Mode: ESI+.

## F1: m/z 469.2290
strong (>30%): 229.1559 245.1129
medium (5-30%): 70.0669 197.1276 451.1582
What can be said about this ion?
Likely formula C21H32N4O8 ([M+H]+, ion C21H33N4O8+). Class: Polypeptides. It comes off at 9.2 min.
Possible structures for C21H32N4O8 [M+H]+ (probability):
  CCC(C)C(NC(=O)C1CCC(=O)N1)C(=O)N1CCCC1C(=O)NC(CCC(=O)O)C(=O)O (in silico), p=0.14
  none of these, p=0.86
Annotated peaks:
  m/z 197.1276 C10H17N2O2+
  m/z 229.1559 C11H21N2O3+
  m/z 245.1129 C10H17N2O5+

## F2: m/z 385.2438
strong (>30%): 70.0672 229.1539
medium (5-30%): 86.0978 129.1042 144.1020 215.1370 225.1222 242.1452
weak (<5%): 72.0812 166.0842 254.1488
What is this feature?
Likely formula C18H32N4O5 ([M+H]+, ion C18H33N4O5+). Class: Polypeptides. It comes off at 9.4 min.
Possible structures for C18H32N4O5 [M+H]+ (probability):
  CC(C)CC(NC(=O)C1CCCN1C(=O)CNC(=O)C(N)C(C)C)C(=O)O (in silico), p=0.04
  CCC(C)C(NC(=O)C1CCCN1C(=O)CNC(=O)C(N)C(C)C)C(=O)O (in silico), p=0.04
  CCC(C)C(NC(=O)C1CCCN1C(=O)C(NC(=O)CN)C(C)C)C(=O)O (in silico), p=0.03
  none of these, p=0.89
Annotated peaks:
  m/z 72.0812 C4H10N+
  m/z 144.1020 C7H14NO2+
  m/z 225.1222 C11H17N2O3+
  m/z 229.1539 C11H21N2O3+
  m/z 254.1488 C12H20N3O3+

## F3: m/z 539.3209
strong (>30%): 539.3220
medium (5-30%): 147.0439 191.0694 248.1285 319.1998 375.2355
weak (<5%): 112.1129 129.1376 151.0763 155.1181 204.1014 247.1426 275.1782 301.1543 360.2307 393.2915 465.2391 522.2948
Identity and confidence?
Likely formula C30H42N4O5 ([M+H]+, ion C30H43N4O5+). It comes off at 9.2 min.
Possible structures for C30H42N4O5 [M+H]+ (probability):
  COc1ccc(C=CC(=O)N2CCCCNCCCNC(c3ccc(O)cc3)CC(=O)NCCC2)cc1OC (in silico), p=0.13
  none of these, p=0.87
Annotated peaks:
  m/z 112.1129 C7H14N+
  m/z 147.0439 C9H7O2+
  m/z 151.0763 C9H11O2+
  m/z 155.1181 C8H15N2O+
  m/z 204.1014 C12H14NO2+
  m/z 248.1285 C14H18NO3+
  m/z 275.1782 C21H23+
  m/z 301.1543 C17H21N2O3+
  m/z 393.2915 C26H37N2O+
  m/z 465.2391 C27H33N2O5+
  m/z 522.2948 C30H40N3O5+
  m/z 539.3220 precursor

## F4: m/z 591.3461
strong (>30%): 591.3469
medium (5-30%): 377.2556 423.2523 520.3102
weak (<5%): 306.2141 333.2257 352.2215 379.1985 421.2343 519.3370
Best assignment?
Likely formula C27H48N6O7 ([M+Na]+, ion C27H48N6NaO7+). Class: Polypeptides. Another ion of the same compound would help confirm this. It comes off at 8.7 min.

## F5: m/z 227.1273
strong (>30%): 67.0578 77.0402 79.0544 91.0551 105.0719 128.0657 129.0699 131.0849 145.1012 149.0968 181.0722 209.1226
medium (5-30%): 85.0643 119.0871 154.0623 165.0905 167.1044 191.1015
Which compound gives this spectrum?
Likely formula C12H18O4 ([M+H]+, ion C12H19O4+). Class: Fatty Acyls. It comes off at 8.5 min.
Possible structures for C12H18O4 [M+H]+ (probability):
  12-hydroxyjasmonic acid, O=C(O)CC1CCC(=O)C1CC=CCCO, p=0.43
  4'-hydroxyjasmonic acid, CC(O)C=CCC1C(=O)CCC1CC(=O)O, p=0.08
  8-hydroxyjasmonic acid, CCC=CC(O)C1C(=O)CCC1CC(=O)O, p=0.04
  none of these, p=0.45
Annotated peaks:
  m/z 79.0544 C6H7+
  m/z 85.0643 C5H9O+
  m/z 91.0551 C7H7+
  m/z 129.0699 C10H9+
  m/z 131.0849 C10H11+
  m/z 145.1012 C11H13+
  m/z 149.0968 C10H13O+
  m/z 154.0623 C8H10O3+•
  m/z 165.0905 C10H13O2+

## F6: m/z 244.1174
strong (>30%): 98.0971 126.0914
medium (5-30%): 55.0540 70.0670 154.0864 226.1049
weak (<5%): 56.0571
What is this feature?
Likely formula C11H17NO5 ([M+H]+, ion C11H18NO5+). Class: Carboxylic acids and derivatives. It comes off at 8.8 min.
Possible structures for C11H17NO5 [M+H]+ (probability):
  CC(OC(=O)CN1CCCCCC1=O)C(=O)O (in silico), p=0.07
  (2-oxoazepan-1-yl)methyl (E)-4,4-dihydroxybut-2-enoate, O=C(C=CC(O)O)OCN1CCCCCC1=O, p=0.03
  none of these, p=0.90
Annotated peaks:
  m/z 55.0540 C4H7+
  m/z 98.0971 C6H12N+
  m/z 126.0914 C7H12NO+
  m/z 154.0864 C8H12NO2+

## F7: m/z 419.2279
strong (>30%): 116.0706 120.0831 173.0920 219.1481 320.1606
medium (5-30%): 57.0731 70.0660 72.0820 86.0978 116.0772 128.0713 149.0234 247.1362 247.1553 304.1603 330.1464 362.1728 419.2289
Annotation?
Likely formula C21H30N4O5 ([M+H]+, ion C21H31N4O5+). It comes off at 8.6 min.
Possible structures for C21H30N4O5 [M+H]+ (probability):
  CC(C)C(NC(=O)C(N)Cc1ccccc1)C(=O)N1CCCC1C(=O)NCC(=O)O (in silico), p=0.14
  none of these, p=0.86
Annotated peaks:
  m/z 70.0660 C4H8N+
  m/z 72.0820 C4H10N+
  m/z 116.0706 C5H10NO2+
  m/z 128.0713 C6H10NO2+
  m/z 149.0234 C8H5O3+
  m/z 173.0920 C7H13N2O3+
  m/z 219.1481 C13H19N2O+
  m/z 247.1362 C18H17N+•
  m/z 320.1606 C16H22N3O4+
  m/z 330.1464 C17H20N3O4+
  m/z 362.1728 C18H24N3O5+
  m/z 419.2289 precursor

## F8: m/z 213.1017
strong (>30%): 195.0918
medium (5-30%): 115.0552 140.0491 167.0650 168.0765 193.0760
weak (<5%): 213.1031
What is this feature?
Composition C13H13N2O+; not identified further. Class: Harmala alkaloids. It comes off at 9.4 min.
Annotated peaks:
  m/z 115.0552 C9H7+
  m/z 140.0491 C10H6N+
  m/z 195.0918 C13H11N2+
  m/z 213.1031 precursor

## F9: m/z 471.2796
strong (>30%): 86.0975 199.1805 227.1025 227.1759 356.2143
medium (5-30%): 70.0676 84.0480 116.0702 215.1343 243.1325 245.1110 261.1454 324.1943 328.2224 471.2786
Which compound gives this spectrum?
Likely formula C22H38N4O7 ([M+H]+, ion C22H39N4O7+). It comes off at 8.5 min.
Annotated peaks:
  m/z 86.0975 C5H12N+
  m/z 116.0702 C5H10NO2+
  m/z 199.1805 C11H23N2O+
  m/z 227.1025 C10H15N2O4+
  m/z 227.1759 C12H23N2O2+
  m/z 243.1325 C11H19N2O4+
  m/z 245.1110 C5H17N4O7+
  m/z 261.1454 C11H21N2O5+
  m/z 328.2224 C16H30N3O4+
  m/z 471.2786 precursor

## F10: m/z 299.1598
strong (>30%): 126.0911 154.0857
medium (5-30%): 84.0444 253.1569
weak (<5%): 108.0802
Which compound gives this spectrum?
Composition C14H23N2O5+; not identified further. It comes off at 9.1 min.
Annotated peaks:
  m/z 84.0444 C4H6NO+
  m/z 108.0802 C7H10N+
  m/z 126.0911 C7H12NO+
  m/z 154.0857 C8H12NO2+
  m/z 253.1569 C13H21N2O3+

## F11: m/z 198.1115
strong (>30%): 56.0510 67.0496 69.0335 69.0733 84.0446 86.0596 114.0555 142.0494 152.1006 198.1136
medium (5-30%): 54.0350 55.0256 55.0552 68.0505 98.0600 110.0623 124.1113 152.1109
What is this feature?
Composition C10H16NO3+; not identified further. It comes off at 8.6 min.
Possible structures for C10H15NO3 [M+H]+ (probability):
  1-(3-methylbut-3-enyl)-5-oxopyrrolidine-2-carboxylic acid, C=C(C)CCN1C(=O)CCC1C(=O)O, p=0.11
  5-oxo-1-pent-4-enylpyrrolidine-2-carboxylic acid, C=CCCCN1C(=O)CCC1C(=O)O, p=0.10
  1,6-octadienoylglycine, CC=CCCCC(C=O)=NCC(=O)O, p=0.08
  none of these, p=0.71
Annotated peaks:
  m/z 54.0350 C3H4N+
  m/z 55.0552 C4H7+
  m/z 68.0505 C4H6N+
  m/z 69.0335 C4H5O+
  m/z 84.0446 C4H6NO+
  m/z 86.0596 C4H8NO+
  m/z 98.0600 C5H8NO+
  m/z 114.0555 C5H8NO2+
  m/z 124.1113 C8H14N+
  m/z 142.0494 C6H8NO3+
  m/z 198.1136 precursor

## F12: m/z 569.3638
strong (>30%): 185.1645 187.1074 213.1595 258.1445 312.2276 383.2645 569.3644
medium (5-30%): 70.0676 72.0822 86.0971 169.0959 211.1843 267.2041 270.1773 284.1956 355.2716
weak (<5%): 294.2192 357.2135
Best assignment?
Likely formula C27H48N6O7 ([M+H]+, ion C27H49N6O7+). Class: Polypeptides. It comes off at 8.7 min.
Annotated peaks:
  m/z 86.0971 C5H12N+
  m/z 185.1645 C10H21N2O+
  m/z 187.1074 C8H15N2O3+
  m/z 213.1595 C11H21N2O2+
  m/z 258.1445 C11H20N3O4+
  m/z 267.2041 C10H27N4O4+
  m/z 270.1773 C8H24N5O5+
  m/z 294.2192 C16H28N3O2+
  m/z 312.2276 C16H30N3O3+
  m/z 355.2716 C18H35N4O3+
  m/z 357.2135 C16H29N4O5+
  m/z 569.3644 precursor

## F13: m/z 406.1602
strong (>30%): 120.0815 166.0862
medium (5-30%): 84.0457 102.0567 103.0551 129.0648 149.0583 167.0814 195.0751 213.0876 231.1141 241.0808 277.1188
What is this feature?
Composition C19H24N3O7+; not identified further. Class: Carboxylic acids and derivatives. It comes off at 9.0 min.
Annotated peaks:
  m/z 103.0551 C8H7+
  m/z 120.0815 C8H10N+
  m/z 129.0648 C5H9N2O2+
  m/z 166.0862 C9H12NO2+
  m/z 167.0814 C8H11N2O2+
  m/z 213.0876 C9H13N2O4+
  m/z 231.1141 C13H15N2O2+
  m/z 241.0808 C10H13N2O5+
  m/z 277.1188 C14H17N2O4+

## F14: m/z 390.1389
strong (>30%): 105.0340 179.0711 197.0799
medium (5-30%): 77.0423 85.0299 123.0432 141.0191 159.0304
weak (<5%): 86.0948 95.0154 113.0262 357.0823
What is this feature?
Likely formula C16H20O10 ([M+NH4]+, ion C16H24NO10+). It comes off at 8.5 min.
Possible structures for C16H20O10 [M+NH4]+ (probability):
  O=C(OCC(O)COC1OC(C(=O)O)C(O)C(O)C1O)c1ccccc1, p=0.30
  O=C(OCC(CO)OC1OC(C(=O)O)C(O)C(O)C1O)c1ccccc1 (in silico), p=0.09
  none of these, p=0.61
Annotated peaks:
  m/z 105.0340 C7H5O+
  m/z 123.0432 C7H7O2+
  m/z 141.0191 C6H5O4+
  m/z 179.0711 C10H11O3+
  m/z 197.0799 C10H13O4+

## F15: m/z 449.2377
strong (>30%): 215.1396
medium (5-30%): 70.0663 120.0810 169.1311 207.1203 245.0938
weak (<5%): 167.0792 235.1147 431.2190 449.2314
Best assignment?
Likely formula C22H32N4O6 ([M+H]+, ion C22H33N4O6+). Class: Polypeptides. It comes off at 8.9 min.
Possible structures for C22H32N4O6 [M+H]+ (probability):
  CC(C)C(NC(=O)C1CCCN1C(=O)C(CO)NC(=O)C(N)Cc1ccccc1)C(=O)O (in silico), p=0.17
  CC(C)C(NC(=O)C1CCCN1C(=O)C(Cc1ccccc1)NC(=O)C(N)CO)C(=O)O (in silico), p=0.03
  none of these, p=0.80
Annotated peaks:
  m/z 70.0663 C4H8N+
  m/z 120.0810 C8H10N+
  m/z 215.1396 C10H19N2O3+
  m/z 245.0938 C13H13N2O3+

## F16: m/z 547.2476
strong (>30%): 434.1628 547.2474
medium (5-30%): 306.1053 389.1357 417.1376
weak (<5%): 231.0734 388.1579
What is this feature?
Likely formula C23H36N6O8 ([M+Na]+, ion C23H36N6NaO8+). Class: Polypeptides. Another ion of the same compound would help confirm this. It comes off at 8.7 min.
Annotated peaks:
  m/z 388.1579 C16H23N5NaO5+
  m/z 417.1376 C17H22N4NaO7+
  m/z 434.1628 C17H25N5NaO7+
  m/z 547.2474 precursor

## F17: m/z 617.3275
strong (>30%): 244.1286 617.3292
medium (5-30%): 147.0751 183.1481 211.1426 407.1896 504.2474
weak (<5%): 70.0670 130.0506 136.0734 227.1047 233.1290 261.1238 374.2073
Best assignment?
Likely formula C30H44N6O8 ([M+H]+, ion C30H45N6O8+). Class: Polypeptides. It comes off at 8.5 min.
Annotated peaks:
  m/z 130.0506 C5H8NO3+
  m/z 211.1426 C9H17N5O+•
  m/z 227.1047 C11H11N6+
  m/z 233.1290 C13H17N2O2+
  m/z 244.1286 C10H18N3O4+
  m/z 261.1238 C14H17N2O3+
  m/z 374.2073 C20H28N3O4+
  m/z 407.1896 C14H27N6O8+
  m/z 617.3292 precursor

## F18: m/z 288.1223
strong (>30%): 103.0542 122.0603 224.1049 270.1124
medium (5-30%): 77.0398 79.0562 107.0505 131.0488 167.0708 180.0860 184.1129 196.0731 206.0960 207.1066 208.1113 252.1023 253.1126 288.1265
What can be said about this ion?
Likely formula C16H17NO4 ([M+H]+, ion C16H18NO4+). It comes off at 8.9 min.
Annotated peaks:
  m/z 77.0398 C6H5+
  m/z 103.0542 C8H7+
  m/z 122.0603 C7H8NO+
  m/z 131.0488 C9H7O+
  m/z 167.0708 C9H11O3+
  m/z 184.1129 C13H14N+
  m/z 206.0960 C15H12N+
  m/z 208.1113 C15H14N+
  m/z 224.1049 C12H16O4+•
  m/z 252.1023 C16H14NO2+
  m/z 270.1124 C16H16NO3+
  m/z 288.1265 precursor

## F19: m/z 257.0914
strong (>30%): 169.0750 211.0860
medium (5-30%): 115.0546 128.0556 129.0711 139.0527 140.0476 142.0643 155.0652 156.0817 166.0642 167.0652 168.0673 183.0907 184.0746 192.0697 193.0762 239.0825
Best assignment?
Likely formula C14H12N2O3 ([M+H]+, ion C14H13N2O3+). It comes off at 9.4 min.
Annotated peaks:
  m/z 115.0546 C9H7+
  m/z 129.0711 C10H9+
  m/z 142.0643 C10H8N+
  m/z 156.0817 C11H10N+
  m/z 166.0642 C12H8N+
  m/z 168.0673 C11H8N2+•
  m/z 169.0750 C11H9N2+
  m/z 183.0907 C12H11N2+
  m/z 184.0746 C12H10NO+
  m/z 192.0697 C13H8N2+•
  m/z 193.0762 C13H9N2+
  m/z 211.0860 C13H11N2O+
  m/z 239.0825 C14H11N2O2+

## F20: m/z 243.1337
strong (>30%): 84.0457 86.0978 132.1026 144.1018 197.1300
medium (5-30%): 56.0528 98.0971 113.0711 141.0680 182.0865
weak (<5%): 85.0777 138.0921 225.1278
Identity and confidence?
Composition C11H19N2O4+; not identified further. Class: Carboxylic acids and derivatives. It comes off at 8.6 min.
Annotated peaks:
  m/z 84.0457 C4H6NO+
  m/z 98.0971 C6H12N+
  m/z 113.0711 C5H9N2O+
  m/z 132.1026 C6H14NO2+
  m/z 138.0921 C8H12NO+
  m/z 144.1018 C7H14NO2+
  m/z 197.1300 C10H17N2O2+

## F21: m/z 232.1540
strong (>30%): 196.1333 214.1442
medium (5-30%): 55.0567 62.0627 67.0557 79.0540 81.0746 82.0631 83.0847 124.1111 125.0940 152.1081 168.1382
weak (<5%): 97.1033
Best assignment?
Composition C11H22NO4+; not identified further. It comes off at 8.7 min.
Annotated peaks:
  m/z 79.0540 C6H7+
  m/z 83.0847 C6H11+
  m/z 124.1111 C8H14N+
  m/z 152.1081 C9H14NO+
  m/z 168.1382 C10H18NO+
  m/z 196.1333 C11H18NO2+
  m/z 214.1442 C11H20NO3+

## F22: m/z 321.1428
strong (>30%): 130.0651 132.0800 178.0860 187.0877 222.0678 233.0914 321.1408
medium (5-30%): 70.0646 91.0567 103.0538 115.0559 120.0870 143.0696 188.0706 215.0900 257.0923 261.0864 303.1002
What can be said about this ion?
Composition C14H22N2NaO5+; not identified further. Class: Carboxylic acids and derivatives. Another ion of the same compound would help confirm this. It comes off at 8.6 min.
Annotated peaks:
  m/z 70.0646 C4H8N+
  m/z 103.0538 C8H7+
  m/z 130.0651 C9H8N+
  m/z 132.0800 C9H10N+
  m/z 143.0696 C7H11O3+
  m/z 178.0860 C10H12NO2+
  m/z 187.0877 C11H11N2O+
  m/z 188.0706 C11H10NO2+
  m/z 215.0900 C8H16NaO5+
  m/z 261.0864 C11H14N2NaO4+
  m/z 321.1408 precursor

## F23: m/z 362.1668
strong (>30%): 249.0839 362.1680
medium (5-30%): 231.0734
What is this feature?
Likely formula C16H25N3O5 ([M+Na]+, ion C16H25N3NaO5+). It comes off at 9.0 min.
Possible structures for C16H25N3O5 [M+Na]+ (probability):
  CCC(C)C(NC(=O)C1CCCN1C(=O)C1CCC(=O)N1)C(=O)O (in silico), p=0.14
  CC(C)CC(NC(=O)C1CCCN1C(=O)C1CCC(=O)N1)C(=O)O (in silico), p=0.08
  none of these, p=0.78
Annotated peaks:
  m/z 231.0734 C10H12N2NaO3+
  m/z 249.0839 C10H14N2NaO4+
  m/z 362.1680 precursor

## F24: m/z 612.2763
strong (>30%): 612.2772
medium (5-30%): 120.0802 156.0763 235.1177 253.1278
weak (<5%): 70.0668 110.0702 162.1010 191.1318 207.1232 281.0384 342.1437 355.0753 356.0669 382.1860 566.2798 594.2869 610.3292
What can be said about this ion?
Likely formula C29H37N7O8 ([M+H]+, ion C29H38N7O8+). It comes off at 8.4 min.
Annotated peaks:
  m/z 120.0802 C8H10N+
  m/z 156.0763 C6H10N3O2+
  m/z 253.1278 C10H21O7+
  m/z 612.2772 precursor

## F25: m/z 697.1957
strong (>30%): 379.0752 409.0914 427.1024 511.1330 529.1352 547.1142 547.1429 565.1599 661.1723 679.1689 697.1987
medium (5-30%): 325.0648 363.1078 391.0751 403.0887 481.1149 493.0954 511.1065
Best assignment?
Likely formula C31H36O18 ([M+H]+, ion C31H37O18+). Class: Flavonoids. It comes off at 8.8 min.
Possible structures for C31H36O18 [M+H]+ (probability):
  Apigenin 6-C-arabinosyl-8-C-glucoside, O=c1cc(-c2ccc(OC3OC(CO)C(O)C3O)cc2)oc2c(C3OC(CO)C(O)C(O)C3O)c(O)c(C3OC(CO)C(O)C3O)c(O)c12, p=0.10
  O=c1cc(-c2ccc(O)cc2)oc2c(C3OC(CO)C(O)C(O)C3OC3OCC(O)C(O)C3O)c(O)c(C3OCC(O)C(O)C3O)c(O)c12 (in silico), p=0.05
  O=c1cc(-c2ccc(O)cc2)oc2c(C3OCC(O)C(O)C3OC3OCC(O)C(O)C3O)c(O)c(C3OC(CO)C(O)C(O)C3O)c(O)c12 (in silico), p=0.04
  none of these, p=0.81
Annotated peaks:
  m/z 363.1078 C18H19O8+
  m/z 391.0751 C11H19O15+
  m/z 403.0887 C16H19O12+
  m/z 409.0914 C22H17O8+
  m/z 427.1024 C22H19O9+
  m/z 493.0954 C22H21O13+
  m/z 511.1065 C22H23O14+
  m/z 511.1330 C19H27O16+
  m/z 529.1352 C26H25O12+
  m/z 547.1429 C26H27O13+
  m/z 565.1599 C26H29O14+
  m/z 661.1723 C31H33O16+
  m/z 697.1987 precursor

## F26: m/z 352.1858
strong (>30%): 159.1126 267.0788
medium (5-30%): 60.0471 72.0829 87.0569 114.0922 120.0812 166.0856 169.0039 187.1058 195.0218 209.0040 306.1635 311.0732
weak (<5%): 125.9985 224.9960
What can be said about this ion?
Likely formula C17H25N3O5 ([M+H]+, ion C17H26N3O5+). Class: Polypeptides. It comes off at 8.9 min.
Possible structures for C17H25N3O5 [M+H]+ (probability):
  Ser-Val-Phe, CC(C)C(NC(=O)C(N)CO)C(=O)NC(Cc1ccccc1)C(=O)O, p=0.46
  none of these, p=0.54
Annotated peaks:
  m/z 114.0922 C6H12NO+
  m/z 120.0812 C8H10N+
  m/z 159.1126 C7H15N2O2+
  m/z 166.0856 C9H12NO2+

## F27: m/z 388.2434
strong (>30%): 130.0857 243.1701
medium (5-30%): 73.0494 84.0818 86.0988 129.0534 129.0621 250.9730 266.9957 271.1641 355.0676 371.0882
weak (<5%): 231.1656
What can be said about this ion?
Composition C18H34N3O6+; not identified further. Another ion of the same compound would help confirm this. It comes off at 8.3 min.
Annotated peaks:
  m/z 84.0818 C5H10N+
  m/z 130.0857 C6H12NO2+
  m/z 243.1701 C12H23N2O3+
  m/z 271.1641 C13H23N2O4+

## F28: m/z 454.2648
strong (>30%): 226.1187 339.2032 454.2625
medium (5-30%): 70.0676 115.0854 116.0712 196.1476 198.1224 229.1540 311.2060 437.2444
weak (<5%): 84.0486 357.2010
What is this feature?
Likely formula C21H35N5O6 ([M+H]+, ion C21H36N5O6+). Class: Polypeptides. It comes off at 8.5 min.
Possible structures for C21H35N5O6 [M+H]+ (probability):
  CCC(C)C(NC(=O)C(CCC(N)=O)NC(=O)C1CCCN1)C(=O)N1CCCC1C(=O)O (in silico), p=0.06
  CC(C)CC(NC(=O)C(CCC(N)=O)NC(=O)C1CCCN1)C(=O)N1CCCC1C(=O)O (in silico), p=0.06
  none of these, p=0.88
Annotated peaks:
  m/z 116.0712 C5H10NO2+
  m/z 226.1187 C10H16N3O3+
  m/z 229.1540 C11H21N2O3+
  m/z 339.2032 C16H27N4O4+
  m/z 357.2010 C17H29N2O6+
  m/z 454.2625 precursor

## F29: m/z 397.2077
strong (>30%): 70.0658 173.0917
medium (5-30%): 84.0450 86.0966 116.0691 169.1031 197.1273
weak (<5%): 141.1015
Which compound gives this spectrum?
Likely formula C18H28N4O6 ([M+H]+, ion C18H29N4O6+). Class: Polypeptides. It comes off at 8.6 min.
Annotated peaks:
  m/z 70.0658 C4H8N+
  m/z 84.0450 C4H6NO+
  m/z 86.0966 C5H12N+
  m/z 141.1015 C7H13N2O+
  m/z 173.0917 C7H13N2O3+
  m/z 197.1273 C10H17N2O2+

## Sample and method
Source given for the study: vinegar
MS platform: Agilent 5977B,  TripleTOF5600
Material: commercial vinegar
Study: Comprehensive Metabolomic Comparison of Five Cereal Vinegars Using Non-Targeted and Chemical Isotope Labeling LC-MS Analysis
Tags: GC-MS, LC-MS
